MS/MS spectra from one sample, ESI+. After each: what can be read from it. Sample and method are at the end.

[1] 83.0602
83.060:100.0 [C4H7N2+ (precursor)] 59.025:6.6
56.049:6.2 [C3H6N+ (loss of HCN)] 42.034:20.5 [C2H4N+ (loss of C2H3N)]
Annotation: Composition C4H7N2+; not identified further. Retention time: 1049 s. CE 50.

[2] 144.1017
104.933:55.5 98.097:98.1 [C6H12N+ (loss of CH2O2)]
98.060:100.0 [C5H8NO+ (loss of C2H6O)] 67.041:39.9
Annotation: Composition C7H14NO2+; not identified further. Retention time: 1048 s. CE 50.

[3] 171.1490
164.004:64.6 151.059:64.6
126.092:69.3 [C7H12NO+ (loss of C2H7N)] 72.044:97.6 [C3H6NO+ (loss of C6H13N)]
55.054:69.0 [C4H7+] 46.065:100.0 [C2H8N+]
Annotation: Likely formula C9H18N2O ([M+H]+, ion C9H19N2O+). Retention time: 1048 s. CE 50.
Ranked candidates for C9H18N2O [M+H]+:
0.25 3-Cyclohexyl-1,1-dimethylurea, CN(C)C(=O)NC1CCCCC1
0.75 other

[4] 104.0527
61.011:74.3 [C2H5S+ (loss of C2H5N)] 58.065:39.5 [C3H8N+ (loss of CH2S)]
56.049:100.0 [C3H6N+ (loss of CH4S)]
Annotation: Likely formula C4H9NS ([M+H]+, ion C4H10NS+). Retention time: 1048 s. CE 50.
Ranked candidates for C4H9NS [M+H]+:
0.17 CSCCC=N (in silico)
0.10 1-(methylsulfanylmethyl)aziridine, CSCN1CC1
0.05 N-(methylsulfanylmethyl)ethenamine, C=CNCSC
0.68 other

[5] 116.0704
116.070:25.1 [C5H10NO2+ (precursor)] 70.065:100.0 [C4H8N+ (loss of CH2O2)]
Annotation: Composition C5H10NO2+; not identified further. This ion alone may not settle the call. Retention time: 1048 s. CE 50.

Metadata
Acquired on: Thermo Orbitrap Exploris 240
Run type: blank
Run details: material: Bacterial cells
Data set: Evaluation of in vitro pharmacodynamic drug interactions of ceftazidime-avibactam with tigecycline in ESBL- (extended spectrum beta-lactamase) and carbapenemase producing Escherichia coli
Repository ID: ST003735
